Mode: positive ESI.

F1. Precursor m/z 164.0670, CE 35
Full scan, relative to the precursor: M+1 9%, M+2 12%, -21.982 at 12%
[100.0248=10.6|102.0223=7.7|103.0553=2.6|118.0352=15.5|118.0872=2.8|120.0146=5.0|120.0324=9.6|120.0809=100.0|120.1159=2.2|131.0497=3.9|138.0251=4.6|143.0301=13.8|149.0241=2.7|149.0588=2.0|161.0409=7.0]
Not annotated. Elutes at 18.8 min.

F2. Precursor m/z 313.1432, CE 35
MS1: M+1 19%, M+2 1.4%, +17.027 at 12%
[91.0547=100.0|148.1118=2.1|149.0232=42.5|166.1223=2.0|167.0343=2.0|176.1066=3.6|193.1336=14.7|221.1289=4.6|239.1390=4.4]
Unassigned. Elutes at 23.9 min.

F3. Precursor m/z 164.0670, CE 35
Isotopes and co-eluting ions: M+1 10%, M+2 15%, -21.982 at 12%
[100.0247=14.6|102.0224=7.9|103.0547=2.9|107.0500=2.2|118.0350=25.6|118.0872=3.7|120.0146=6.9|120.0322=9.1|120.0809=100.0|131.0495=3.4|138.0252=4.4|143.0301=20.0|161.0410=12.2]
No confident match or formula. Elutes at 19.9 min.

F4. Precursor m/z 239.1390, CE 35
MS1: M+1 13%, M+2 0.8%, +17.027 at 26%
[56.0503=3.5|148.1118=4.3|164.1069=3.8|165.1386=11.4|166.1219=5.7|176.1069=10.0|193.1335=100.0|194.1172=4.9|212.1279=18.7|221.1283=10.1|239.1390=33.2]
Ion formula C12H19N2O3+; adduct and structure open. Class: Carboxylic acids and derivatives. Elutes at 24.3 min.
Chance of each structure for C12H18N2O3 [M+H]+: O=C(O)C1C2CNCC(C2)C2CCCC(=O)N21, p=4%; 2-amino-6-(2-formyl-5-methylpyrrol-1-yl)hexanoic acid, Cc1ccc(C=O)n1CCCCC(N)C(=O)O (in silico), p=4%; O=C(O)C1CC2(CN1)CC1(CCCC1)NC2=O, p=3%; none of these, p=89%
Peak formulas, by exact mass: m/z 148.1118 C10H14N+ loss of C2H5NO3; m/z 165.1386 C10H17N2+ loss of C2H2O3; m/z 166.1219 C10H16NO+ loss of C2H3NO2; m/z 176.1069 C11H14NO+ loss of CH5NO2; m/z 193.1335 C11H17N2O+ loss of CH2O2; m/z 194.1172 C11H16NO2+ loss of CH3NO; m/z 212.1279 C11H18NO3+ loss of HCN; m/z 221.1283 C12H17N2O2+ loss of H2O; m/z 239.1390 precursor

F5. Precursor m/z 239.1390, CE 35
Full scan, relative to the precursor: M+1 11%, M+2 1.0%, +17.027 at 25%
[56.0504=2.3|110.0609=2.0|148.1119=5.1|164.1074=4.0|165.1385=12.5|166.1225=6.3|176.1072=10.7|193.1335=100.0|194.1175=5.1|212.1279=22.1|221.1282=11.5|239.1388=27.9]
Ion formula C12H19N2O3+; adduct and structure open. Class: Carboxylic acids and derivatives. Elutes at 23.9 min.
Chance of each structure for C12H18N2O3 [M+H]+: O=C(O)C1C2CNCC(C2)C2CCCC(=O)N21, p=4%; 2-amino-6-(2-formyl-5-methylpyrrol-1-yl)hexanoic acid, Cc1ccc(C=O)n1CCCCC(N)C(=O)O (in silico), p=4%; O=C(O)C1CC2(CN1)CC1(CCCC1)NC2=O, p=3%; none of these, p=89%
Peak formulas, by exact mass: m/z 148.1119 C10H14N+ loss of C2H5NO3; m/z 164.1074 C10H14NO+ loss of C2H5NO2; m/z 165.1385 C10H17N2+ loss of C2H2O3; m/z 166.1225 C10H16NO+ loss of C2H3NO2; m/z 176.1072 C11H14NO+ loss of CH5NO2; m/z 193.1335 C11H17N2O+ loss of CH2O2; m/z 194.1175 C11H16NO2+ loss of CH3NO; m/z 212.1279 C11H18NO3+ loss of HCN; m/z 221.1282 C12H17N2O2+ loss of H2O; m/z 239.1388 precursor

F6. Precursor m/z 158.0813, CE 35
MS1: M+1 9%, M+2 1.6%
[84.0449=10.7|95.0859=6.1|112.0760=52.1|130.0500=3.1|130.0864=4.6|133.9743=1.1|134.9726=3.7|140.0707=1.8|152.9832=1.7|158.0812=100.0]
Ion formula C7H12NO3+; adduct and structure open. Class: Carboxylic acids and derivatives. Elutes at 22.5 min.
Chance of each structure: 2-(ethylamino)pentanedioic acid, CCNC(CCC(=O)O)C(=O)O as [M+H-H2O]+, p=10%; 1-ethyl-5-oxopyrrolidine-2-carboxylic acid, CCN1C(=O)CCC1C(=O)O as [M+H]+, p=6%; none of these, p=84%
Peak formulas, by exact mass: m/z 84.0449 C4H6NO+ loss of C3H6O2; m/z 112.0760 C6H10NO+ loss of CH2O2; m/z 130.0500 C5H8NO3+ loss of C2H4; m/z 130.0864 C6H12NO2+ loss of CO; m/z 158.0812 precursor

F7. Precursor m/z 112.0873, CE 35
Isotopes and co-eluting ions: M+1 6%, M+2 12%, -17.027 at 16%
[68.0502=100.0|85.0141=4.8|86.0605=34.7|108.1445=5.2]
Ion formula C5H10N3+; adduct and structure open. Elutes at 18.2 min.
Chance of each structure for C5H9N3 [M+H]+: Histamine, NCCc1c[nH]cn1, p=28%; none of these, p=72%
Peak formulas, by exact mass: m/z 68.0502 C4H6N+ loss of CH4N2

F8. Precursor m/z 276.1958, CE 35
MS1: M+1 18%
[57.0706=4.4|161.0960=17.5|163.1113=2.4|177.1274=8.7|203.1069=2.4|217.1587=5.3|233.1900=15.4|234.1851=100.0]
Ion formula C17H26NO2+; adduct and structure open. Elutes at 22.9 min.
Peak formulas, by exact mass: m/z 57.0706 C4H9+; m/z 161.0960 C11H13O+; m/z 177.1274 C12H17O+ loss of C5H9NO; m/z 217.1587 C15H21O+ loss of C2H5NO; m/z 233.1900 C16H25O+ loss of HNCO; m/z 234.1851 C15H24NO+ loss of C2H2O

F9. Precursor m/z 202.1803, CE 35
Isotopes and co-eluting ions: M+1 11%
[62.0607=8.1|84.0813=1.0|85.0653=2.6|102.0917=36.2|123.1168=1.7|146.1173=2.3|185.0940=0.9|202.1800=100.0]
4-Hydroxy-1-(2-hydroxyethyl)-2,2,6,6-tetramethylpiperidine, C11H23NO2, [M+H]+, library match (level 2). SMILES CC1(C)CC(O)CC(C)(C)N1CCO. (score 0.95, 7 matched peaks). Elutes at 23.4 min.
Peak formulas, by exact mass: m/z 62.0607 C2H8NO+; m/z 84.0813 C5H10N+ tetrahydropyridinium (piperidine type); m/z 85.0653 C5H9O+; m/z 102.0917 C5H12NO+; m/z 123.1168 C9H15+ loss of C2H9NO2; m/z 146.1173 C7H16NO2+ loss of C4H8; m/z 202.1800 precursor

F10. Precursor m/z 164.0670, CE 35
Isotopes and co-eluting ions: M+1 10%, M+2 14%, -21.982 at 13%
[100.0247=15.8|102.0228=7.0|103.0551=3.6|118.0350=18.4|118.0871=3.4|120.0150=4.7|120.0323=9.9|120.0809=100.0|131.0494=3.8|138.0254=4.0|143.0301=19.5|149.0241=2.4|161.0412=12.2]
Unknown. Elutes at 19.5 min.

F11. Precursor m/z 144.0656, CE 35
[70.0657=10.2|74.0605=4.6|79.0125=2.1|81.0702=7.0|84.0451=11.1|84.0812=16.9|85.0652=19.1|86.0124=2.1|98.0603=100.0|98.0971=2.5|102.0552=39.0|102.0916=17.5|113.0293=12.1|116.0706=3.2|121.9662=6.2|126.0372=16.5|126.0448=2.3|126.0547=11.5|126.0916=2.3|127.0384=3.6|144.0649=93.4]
Ion formula C6H10NO3+; adduct and structure open. Elutes at 21.1 min.
Chance of each structure for C6H11NO4 [M+H-H2O]+: Aminoadipate, NC(CCCC(=O)O)C(=O)O, p=8%; 2-Amino-3-methylpentanedioic acid, CC(CC(=O)O)C(N)C(=O)O, p=5%; none of these, p=87%
Peak formulas, by exact mass: m/z 70.0657 C4H8N+ loss of C2H2O3; m/z 74.0605 C3H8NO+ loss of C3H2O2; m/z 84.0451 C4H6NO+ loss of C2H4O2; m/z 85.0652 C5H9O+ loss of CHNO2; m/z 98.0603 C5H8NO+ loss of CH2O2; m/z 102.0552 C4H8NO2+ loss of C2H2O; m/z 126.0547 C6H8NO2+ loss of H2O; m/z 144.0649 precursor

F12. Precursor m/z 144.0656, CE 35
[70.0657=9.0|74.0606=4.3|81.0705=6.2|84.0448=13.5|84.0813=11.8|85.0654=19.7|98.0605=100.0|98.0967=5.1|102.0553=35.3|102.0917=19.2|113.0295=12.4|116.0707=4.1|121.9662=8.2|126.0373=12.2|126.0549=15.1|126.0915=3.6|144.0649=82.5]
Ion formula C6H10NO3+; adduct and structure open. Elutes at 20.6 min.
Chance of each structure for C6H11NO4 [M+H-H2O]+: Aminoadipate, NC(CCCC(=O)O)C(=O)O, p=8%; 2-Amino-3-methylpentanedioic acid, CC(CC(=O)O)C(N)C(=O)O, p=5%; none of these, p=87%
Peak formulas, by exact mass: m/z 70.0657 C4H8N+ loss of C2H2O3; m/z 74.0606 C3H8NO+ loss of C3H2O2; m/z 84.0448 C4H6NO+ loss of C2H4O2; m/z 85.0654 C5H9O+ loss of CHNO2; m/z 98.0605 C5H8NO+ loss of CH2O2; m/z 102.0553 C4H8NO2+ loss of C2H2O; m/z 116.0707 C5H10NO2+ loss of CO; m/z 126.0549 C6H8NO2+ loss of H2O; m/z 144.0649 precursor

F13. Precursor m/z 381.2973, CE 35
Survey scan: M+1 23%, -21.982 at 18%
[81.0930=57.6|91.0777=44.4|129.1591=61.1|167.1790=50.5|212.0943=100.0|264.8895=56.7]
No annotation. Elutes at 23.1 min.

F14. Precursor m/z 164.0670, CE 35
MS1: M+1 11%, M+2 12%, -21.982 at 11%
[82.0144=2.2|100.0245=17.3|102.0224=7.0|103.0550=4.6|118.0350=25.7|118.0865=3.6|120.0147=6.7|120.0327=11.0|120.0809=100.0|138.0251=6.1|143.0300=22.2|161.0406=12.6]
Unknown. Elutes at 20.7 min.

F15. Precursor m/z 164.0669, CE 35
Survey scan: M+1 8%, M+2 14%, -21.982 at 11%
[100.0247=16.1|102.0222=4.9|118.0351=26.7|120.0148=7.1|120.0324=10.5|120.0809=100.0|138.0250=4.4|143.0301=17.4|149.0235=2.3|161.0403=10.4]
Not annotated. Elutes at 20.3 min.

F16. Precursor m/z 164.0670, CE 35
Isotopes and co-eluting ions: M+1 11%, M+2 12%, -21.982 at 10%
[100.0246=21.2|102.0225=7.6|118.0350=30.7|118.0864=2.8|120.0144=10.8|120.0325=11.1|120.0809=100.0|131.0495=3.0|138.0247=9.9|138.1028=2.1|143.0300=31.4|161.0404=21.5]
Unassigned. Elutes at 22.6 min.

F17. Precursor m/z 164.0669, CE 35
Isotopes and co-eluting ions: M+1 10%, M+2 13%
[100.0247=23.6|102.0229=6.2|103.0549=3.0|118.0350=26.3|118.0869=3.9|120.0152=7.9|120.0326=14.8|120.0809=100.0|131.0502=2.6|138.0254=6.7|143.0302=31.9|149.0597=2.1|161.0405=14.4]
No confident match or formula. Elutes at 21.4 min.

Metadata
Source: Saccharomyces cerevisiae
Mass spectrometer: Thermo Q Exactive Orbitrap
Medium: yeast Synthetic Complete Medium
Extract: 80% methanol
Genotype: histone H3 H113N mutant
Material: yeast cells
Project: A pathogenic role for histone H3 copper reductase activity in a yeast model of Friedreich’s Ataxia
Accession: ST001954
